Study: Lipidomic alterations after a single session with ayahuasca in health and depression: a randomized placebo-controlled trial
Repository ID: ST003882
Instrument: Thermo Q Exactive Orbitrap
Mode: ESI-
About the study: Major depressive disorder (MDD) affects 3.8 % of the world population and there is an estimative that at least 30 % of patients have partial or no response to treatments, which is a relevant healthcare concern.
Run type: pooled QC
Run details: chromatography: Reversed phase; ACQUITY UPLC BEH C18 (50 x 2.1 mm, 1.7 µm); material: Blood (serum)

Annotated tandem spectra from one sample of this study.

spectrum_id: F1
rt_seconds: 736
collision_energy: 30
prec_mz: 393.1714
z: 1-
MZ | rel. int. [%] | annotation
59.014 | 15 | C2H3O2-
61.988 | 38 | 
255.233 | 78 | 
256.236 | 13 | 
311.169 | 100 | C17H27O3S- loss of C2H3NaO2
312.172 | 19 | 
$$$$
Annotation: Composition C19H30NaO5S-; not identified further. Class: Benzene and substituted derivatives. This ion alone may not settle the call.

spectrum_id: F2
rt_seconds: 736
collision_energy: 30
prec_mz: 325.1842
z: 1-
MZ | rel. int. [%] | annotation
59.014 | 1 | C2H3O2-
183.012 | 7 | C8H7O3S-
184.019 | 1 | C8H8O3S-•
325.184 | 100 | C18H29O3S- precursor
$$$$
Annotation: Ion C18H29O3S-, likely [M-H]- of C18H30O3S; structure open. Class: Benzene and substituted derivatives.
Chance of each structure for C18H30O3S [M-H]-: 4-dodecan-3-ylbenzenesulfonic acid, CCCCCCCCCC(CC)c1ccc(S(=O)(=O)O)cc1: 0.17 | 4-dodecan-2-ylbenzenesulfonic acid, CCCCCCCCCCC(C)c1ccc(S(=O)(=O)O)cc1: 0.11 | Dodecylbenzenesulfonic acid, CCCCCCCCCCCCc1ccc(S(=O)(=O)O)cc1: 0.11 | 4-dodecan-4-ylbenzenesulfonic acid, CCCCCCCCC(CCC)c1ccc(S(=O)(=O)O)cc1: 0.04 | 4-dodecan-5-ylbenzenesulfonic acid, CCCCCCCC(CCCC)c1ccc(S(=O)(=O)O)cc1: 0.03 | other: 0.54

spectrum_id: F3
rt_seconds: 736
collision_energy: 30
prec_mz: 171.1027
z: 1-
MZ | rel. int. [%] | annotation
59.014 | 16 | C2H3O2-
61.988 | 14 | 
76.958 | 10 | 
87.009 | 11 | C3H3O3- loss of C6H12
89.024 | 21 | C3H5O3- loss of C6H10
111.045 | 11 | C6H7O2- loss of C3H8O
111.081 | 53 | C7H11O- loss of C2H4O2
112.986 | 14 | 
125.097 | 11 | C8H13O- loss of CH2O2
127.076 | 18 | C7H11O2- loss of C2H4O
127.113 | 23 | C8H15O- loss of CO2
153.092 | 56 | C9H13O2- loss of H2O
154.947 | 37 | 
171.103 | 100 | C9H15O3- precursor
$$$$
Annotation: Composition C9H15O3-; not identified further.

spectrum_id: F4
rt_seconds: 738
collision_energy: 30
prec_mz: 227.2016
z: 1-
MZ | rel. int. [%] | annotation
57.034 | 2 | C3H5O-
59.014 | 51 | C2H3O2-
61.988 | 7 | 
73.029 | 2 | C3H5O2-
87.009 | 5 | 
145.051 | 7 | 
183.103 | 3 | 
227.201 | 100 | C14H27O2- precursor
$$$$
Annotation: Composition C14H27O2-; not identified further.

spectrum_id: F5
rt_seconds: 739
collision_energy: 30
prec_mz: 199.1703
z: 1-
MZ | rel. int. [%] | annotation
59.014 | 100 | C2H3O2-
155.108 | 8 | C9H15O2- loss of C3H8
157.035 | 9 | 
159.015 | 5 | 
199.170 | 28 | C12H23O2- precursor
$$$$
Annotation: Ion C12H23O2-, likely [M-H]- of C12H24O2; structure open.
Chance of each structure for C12H24O2 [M-H]-: Decyl acetate, CCCCCCCCCCOC(C)=O: 0.30 | Methyl undecanoate, CCCCCCCCCCC(=O)OC: 0.05 | Ethyl decanoate, CCCCCCCCCC(=O)OCC: 0.04 | Octyl isobutyrate, CCCCCCCCOC(=O)C(C)C: 0.03 | other: 0.58

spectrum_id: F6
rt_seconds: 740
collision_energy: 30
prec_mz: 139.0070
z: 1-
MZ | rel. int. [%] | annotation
59.014 | 100 | C2H3O2- loss of CH4O2S
94.981 | 15 | CH3O3S- loss of C2H4O
96.960 | 40 | HO4S- loss of C3H6
139.007 | 23 | C3H7O4S- precursor
$$$$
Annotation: Ion C3H7O4S-, likely [M-H]- of C3H8O4S; structure open.

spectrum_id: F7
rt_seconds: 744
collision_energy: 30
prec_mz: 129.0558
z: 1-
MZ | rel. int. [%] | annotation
57.035 | 8 | C3H5O- loss of C3H4O2
59.014 | 24 | C2H3O2- loss of C4H6O
61.988 | 30 | 
79.957 | 7 | 
83.050 | 14 | C5H7O- loss of CH2O2
85.029 | 100 | C4H5O2- loss of C2H4O
85.066 | 22 | C5H9O- loss of CO2
86.025 | 20 | 
87.045 | 6 | C4H7O2- loss of C2H2O
98.956 | 36 | 
98.964 | 8 | 
111.045 | 29 | C6H7O2- loss of H2O
126.987 | 19 | 
129.056 | 71 | C6H9O3- precursor
$$$$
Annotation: Composition C6H9O3-; not identified further.

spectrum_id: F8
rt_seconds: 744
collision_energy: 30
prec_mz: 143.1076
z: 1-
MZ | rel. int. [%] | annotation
59.014 | 100 | C2H3O2- loss of C6H12
60.017 | 9 | 
61.988 | 25 | 
143.108 | 14 | C8H15O2- precursor
$$$$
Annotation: Composition C8H15O2-; not identified further.
